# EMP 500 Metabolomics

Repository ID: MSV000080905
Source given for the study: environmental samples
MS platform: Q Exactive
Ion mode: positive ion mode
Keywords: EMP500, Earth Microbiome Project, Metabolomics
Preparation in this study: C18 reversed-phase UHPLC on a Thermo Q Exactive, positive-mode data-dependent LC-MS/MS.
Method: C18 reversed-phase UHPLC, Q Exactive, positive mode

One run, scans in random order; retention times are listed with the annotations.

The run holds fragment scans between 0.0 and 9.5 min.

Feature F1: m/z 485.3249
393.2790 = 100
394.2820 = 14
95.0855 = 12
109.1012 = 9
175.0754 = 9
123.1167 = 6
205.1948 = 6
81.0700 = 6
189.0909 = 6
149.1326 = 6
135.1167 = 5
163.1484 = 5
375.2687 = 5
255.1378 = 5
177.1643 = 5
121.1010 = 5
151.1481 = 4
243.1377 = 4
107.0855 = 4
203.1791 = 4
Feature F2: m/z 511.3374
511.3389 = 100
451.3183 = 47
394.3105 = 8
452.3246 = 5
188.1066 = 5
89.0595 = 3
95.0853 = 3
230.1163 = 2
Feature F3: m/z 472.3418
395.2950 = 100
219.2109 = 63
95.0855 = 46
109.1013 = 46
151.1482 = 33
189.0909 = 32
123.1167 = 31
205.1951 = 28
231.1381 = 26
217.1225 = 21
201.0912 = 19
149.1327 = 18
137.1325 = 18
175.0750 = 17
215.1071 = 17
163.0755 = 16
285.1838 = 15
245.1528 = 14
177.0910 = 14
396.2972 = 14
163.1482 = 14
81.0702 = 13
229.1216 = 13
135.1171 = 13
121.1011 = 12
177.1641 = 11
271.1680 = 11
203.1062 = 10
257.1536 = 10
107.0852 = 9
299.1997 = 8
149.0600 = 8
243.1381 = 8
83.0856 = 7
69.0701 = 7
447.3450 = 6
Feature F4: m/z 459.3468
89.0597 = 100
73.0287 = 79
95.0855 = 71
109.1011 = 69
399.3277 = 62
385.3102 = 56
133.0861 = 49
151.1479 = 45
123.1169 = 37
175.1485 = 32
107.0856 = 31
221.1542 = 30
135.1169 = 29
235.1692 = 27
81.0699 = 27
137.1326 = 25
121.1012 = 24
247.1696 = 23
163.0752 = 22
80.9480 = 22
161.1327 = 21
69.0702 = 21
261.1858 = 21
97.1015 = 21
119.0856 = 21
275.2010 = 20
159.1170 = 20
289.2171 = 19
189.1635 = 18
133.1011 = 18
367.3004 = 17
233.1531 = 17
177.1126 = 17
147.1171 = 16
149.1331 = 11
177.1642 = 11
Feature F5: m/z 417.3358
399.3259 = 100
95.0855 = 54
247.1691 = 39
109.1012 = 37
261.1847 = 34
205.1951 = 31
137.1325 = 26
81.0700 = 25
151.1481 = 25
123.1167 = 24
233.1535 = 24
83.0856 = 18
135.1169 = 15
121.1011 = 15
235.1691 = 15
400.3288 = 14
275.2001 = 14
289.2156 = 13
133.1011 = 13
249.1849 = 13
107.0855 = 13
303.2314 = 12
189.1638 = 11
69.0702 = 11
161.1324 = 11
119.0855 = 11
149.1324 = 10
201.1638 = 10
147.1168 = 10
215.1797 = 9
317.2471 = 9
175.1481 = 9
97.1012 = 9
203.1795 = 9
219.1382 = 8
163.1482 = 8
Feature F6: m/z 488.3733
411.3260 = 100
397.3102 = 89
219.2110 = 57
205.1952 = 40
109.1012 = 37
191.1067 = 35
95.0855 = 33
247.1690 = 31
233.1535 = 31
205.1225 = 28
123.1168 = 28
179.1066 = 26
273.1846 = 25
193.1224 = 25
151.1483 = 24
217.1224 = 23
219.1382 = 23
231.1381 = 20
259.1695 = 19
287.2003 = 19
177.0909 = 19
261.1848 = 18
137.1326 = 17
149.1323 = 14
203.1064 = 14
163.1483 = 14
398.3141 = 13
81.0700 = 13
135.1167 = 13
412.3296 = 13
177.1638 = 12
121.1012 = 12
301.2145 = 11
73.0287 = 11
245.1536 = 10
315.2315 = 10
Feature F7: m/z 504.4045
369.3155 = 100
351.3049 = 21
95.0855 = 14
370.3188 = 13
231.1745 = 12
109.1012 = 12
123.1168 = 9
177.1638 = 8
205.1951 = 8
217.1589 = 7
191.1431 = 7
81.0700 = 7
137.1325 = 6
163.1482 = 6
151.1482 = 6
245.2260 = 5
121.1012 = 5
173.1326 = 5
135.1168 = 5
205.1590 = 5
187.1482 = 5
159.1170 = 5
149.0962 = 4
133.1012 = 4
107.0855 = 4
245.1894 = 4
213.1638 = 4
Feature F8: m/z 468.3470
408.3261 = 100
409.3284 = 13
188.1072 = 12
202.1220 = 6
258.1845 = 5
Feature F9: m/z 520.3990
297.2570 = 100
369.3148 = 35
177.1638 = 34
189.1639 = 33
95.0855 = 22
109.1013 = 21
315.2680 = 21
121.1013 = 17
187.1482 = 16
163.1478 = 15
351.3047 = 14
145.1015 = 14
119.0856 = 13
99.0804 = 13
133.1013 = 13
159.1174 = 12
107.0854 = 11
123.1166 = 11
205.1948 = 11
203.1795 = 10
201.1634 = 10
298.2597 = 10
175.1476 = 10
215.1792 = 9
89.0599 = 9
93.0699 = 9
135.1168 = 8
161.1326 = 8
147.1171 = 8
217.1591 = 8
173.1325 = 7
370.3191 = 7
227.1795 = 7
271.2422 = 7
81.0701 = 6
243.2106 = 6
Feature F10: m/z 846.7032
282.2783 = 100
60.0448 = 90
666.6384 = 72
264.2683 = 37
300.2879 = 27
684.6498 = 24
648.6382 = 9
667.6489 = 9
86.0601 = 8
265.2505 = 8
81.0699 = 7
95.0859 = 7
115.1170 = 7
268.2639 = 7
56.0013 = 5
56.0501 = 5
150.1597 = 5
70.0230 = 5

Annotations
F1 (485.3249): Composition C30H45O5+; not identified further. It comes off at 5.8 min.
Peak assignments: 81.0700 = C6H9+; 95.0855 = C7H11+; 107.0855 = C8H11+; 109.1012 = C8H13+; 121.1010 = C9H13+; 123.1167 = C9H15+; 135.1167 = C10H15+; 149.1326 = C11H17+; 151.1481 = C11H19+; 163.1484 = C12H19+; 175.0754 = C11H11O2+; 177.1643 = C13H21+; 189.0909 = C12H13O2+; 203.1791 = C15H23+; 205.1948 = C15H25+; 243.1377 = C16H19O2+; 255.1378 = C17H19O2+; 375.2687 = C27H35O+; 393.2790 = C27H37O2+ (loss of C3H8O3)
F2 (511.3374): Ion C30H48NaO5+, likely [M+Na]+ of C30H48O5; structure open. It comes off at 5.9 min.
Peak assignments: 95.0853 = C7H11+; 451.3183 = C28H44NaO3+ (loss of C2H4O2); 511.3389 = C30H48NaO5+ precursor
F3 (472.3418): Composition C29H46NO4+; not identified further. It comes off at 6.0 min.
Peak assignments: 69.0701 = C5H9+; 81.0702 = C6H9+; 83.0856 = C6H11+; 95.0855 = C7H11+; 107.0852 = C8H11+; 109.1013 = C8H13+; 121.1011 = C9H13+; 123.1167 = C9H15+; 135.1171 = C10H15+; 137.1325 = C10H17+; 149.0600 = C9H9O2+; 149.1327 = C11H17+; 151.1482 = C11H19+; 163.0755 = C10H11O2+; 163.1482 = C12H19+; 175.0750 = C11H11O2+; 177.0910 = C11H13O2+; 177.1641 = C13H21+; 189.0909 = C12H13O2+; 201.0912 = C13H13O2+; 203.1062 = C13H15O2+; 205.1951 = C15H25+; 215.1071 = C14H15O2+; 217.1225 = C14H17O2+; 219.2109 = C16H27+; 229.1216 = C15H17O2+; 231.1381 = C15H19O2+; 243.1381 = C16H19O2+; 245.1528 = C16H21O2+; 257.1536 = C17H21O2+; 271.1680 = C18H23O2+; 285.1838 = C19H25O2+; 299.1997 = C20H27O2+; 395.2950 = C27H39O2+ (loss of C2H7NO2)
F4 (459.3468): Composition C29H47O4+; not identified further. It comes off at 6.0 min.
Peak assignments: 69.0702 = C5H9+; 73.0287 = C3H5O2+; 81.0699 = C6H9+; 95.0855 = C7H11+; 97.1015 = C7H13+; 107.0856 = C8H11+; 109.1011 = C8H13+; 119.0856 = C9H11+; 121.1012 = C9H13+; 123.1169 = C9H15+; 133.1011 = C10H13+; 135.1169 = C10H15+; 137.1326 = C10H17+; 147.1171 = C11H15+; 149.1331 = C11H17+; 151.1479 = C11H19+; 159.1170 = C12H15+; 161.1327 = C12H17+; 163.0752 = C10H11O2+; 175.1485 = C13H19+; 177.1642 = C13H21+; 189.1635 = C14H21+; 221.1542 = C14H21O2+; 233.1531 = C15H21O2+; 235.1692 = C15H23O2+; 247.1696 = C16H23O2+; 261.1858 = C17H25O2+; 275.2010 = C18H27O2+; 289.2171 = C19H29O2+; 367.3004 = C26H39O+ (loss of C3H8O3); 385.3102 = C26H41O2+ (loss of C3H6O2)
F5 (417.3358): Level 3: related to the [M+H-H2O]+ ion of 24(S)-hydroxycholesterol, CC(C)C(O)CCC(C)C1CCC2C3CC=C4CC(O)CCC4(C)C3CCC12C, with +O2 (+31.9898 Da). (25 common, 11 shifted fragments) Ion formula C27H45O3+. The formula is firmer than the structure. It comes off at 5.8 min.
Peak assignments: 69.0702 = C5H9+; 81.0700 = C6H9+; 83.0856 = C6H11+; 95.0855 = C7H11+; 97.1012 = C7H13+; 107.0855 = C8H11+; 109.1012 = C8H13+; 119.0855 = C9H11+; 121.1011 = C9H13+; 123.1167 = C9H15+; 133.1011 = C10H13+; 135.1169 = C10H15+; 137.1325 = C10H17+; 147.1168 = C11H15+; 149.1324 = C11H17+; 161.1324 = C12H17+; 163.1482 = C12H19+; 175.1481 = C13H19+; 189.1638 = C14H21+; 201.1638 = C15H21+; 203.1795 = C15H23+; 215.1797 = C16H23+; 219.1382 = C14H19O2+; 233.1535 = C15H21O2+; 235.1691 = C15H23O2+; 247.1691 = C16H23O2+; 249.1849 = C16H25O2+; 261.1847 = C17H25O2+; 289.2156 = C19H29O2+; 317.2471 = C21H33O2+; 399.3259 = C27H43O2+ (loss of H2O)
F6 (488.3733): Composition C30H50NO4+; not identified further. It comes off at 5.9 min.
Peak assignments: 73.0287 = C3H5O2+; 81.0700 = C6H9+; 95.0855 = C7H11+; 109.1012 = C8H13+; 121.1012 = C9H13+; 123.1168 = C9H15+; 135.1167 = C10H15+; 137.1326 = C10H17+; 149.1323 = C11H17+; 151.1483 = C11H19+; 163.1483 = C12H19+; 177.0909 = C11H13O2+; 177.1638 = C13H21+; 179.1066 = C11H15O2+; 191.1067 = C12H15O2+; 193.1224 = C12H17O2+; 203.1064 = C13H15O2+; 205.1225 = C13H17O2+; 205.1952 = C15H25+; 217.1224 = C14H17O2+; 219.1382 = C14H19O2+; 219.2110 = C16H27+; 231.1381 = C15H19O2+; 233.1535 = C15H21O2+; 245.1536 = C16H21O2+; 247.1690 = C16H23O2+; 259.1695 = C17H23O2+; 261.1848 = C17H25O2+; 273.1846 = C18H25O2+; 287.2003 = C19H27O2+; 315.2315 = C21H31O2+; 397.3102 = C27H41O2+ (loss of C3H9NO2); 411.3260 = C28H43O2+ (loss of C2H7NO2)
F7 (504.4045): Ion C31H54NO4+, likely [M+NH4]+ of C31H50O4; structure open. It comes off at 5.9 min.
Peak assignments: 81.0700 = C6H9+; 95.0855 = C7H11+; 107.0855 = C8H11+; 109.1012 = C8H13+; 121.1012 = C9H13+; 123.1168 = C9H15+; 133.1012 = C10H13+; 135.1168 = C10H15+; 137.1325 = C10H17+; 149.0962 = C10H13O+; 151.1482 = C11H19+; 159.1170 = C12H15+; 163.1482 = C12H19+; 173.1326 = C13H17+; 177.1638 = C13H21+; 187.1482 = C14H19+; 191.1431 = C13H19O+; 205.1590 = C14H21O+; 205.1951 = C15H25+; 213.1638 = C16H21+; 217.1589 = C15H21O+; 231.1745 = C16H23O+; 245.1894 = C17H25O+; 245.2260 = C18H29+; 369.3155 = C26H41O+
F8 (468.3470): Ion C30H46NO3+, likely [M+H]+ of C30H45NO3; structure open. It comes off at 6.1 min.
Peak assignments: 188.1072 = C12H14NO+; 202.1220 = C13H16NO+; 258.1845 = C17H24NO+; 408.3261 = C28H42NO+ (loss of C2H4O2)
F9 (520.3990): Composition C31H54NO5+; not identified further. It comes off at 6.1 min.
Peak assignments: 81.0701 = C6H9+; 93.0699 = C7H9+; 95.0855 = C7H11+; 99.0804 = C6H11O+; 107.0854 = C8H11+; 109.1013 = C8H13+; 119.0856 = C9H11+; 121.1013 = C9H13+; 123.1166 = C9H15+; 133.1013 = C10H13+; 135.1168 = C10H15+; 145.1015 = C11H13+; 147.1171 = C11H15+; 159.1174 = C12H15+; 161.1326 = C12H17+; 163.1478 = C12H19+; 173.1325 = C13H17+; 175.1476 = C13H19+; 177.1638 = C13H21+; 187.1482 = C14H19+; 189.1639 = C14H21+; 201.1634 = C15H21+; 203.1795 = C15H23+; 205.1948 = C15H25+; 215.1792 = C16H23+; 217.1591 = C15H21O+; 227.1795 = C17H23+; 243.2106 = C18H27+; 271.2422 = C20H31+; 297.2570 = C22H33+; 315.2680 = C22H35O+; 369.3148 = C26H41O+
F10 (846.7032): Ion C48H96NO10+, likely [M+H]+ of C48H95NO10; structure open. Likely class: Sphingolipids. It comes off at 7.2 min.
Peak assignments: 56.0501 = C3H6N+; 60.0448 = C2H6NO+; 81.0699 = C6H9+; 86.0601 = C4H8NO+; 95.0859 = C7H11+; 264.2683 = C18H34N+; 268.2639 = C17H34NO+; 282.2783 = C18H36NO+; 666.6384 = C42H84NO4+; 684.6498 = C42H86NO5+
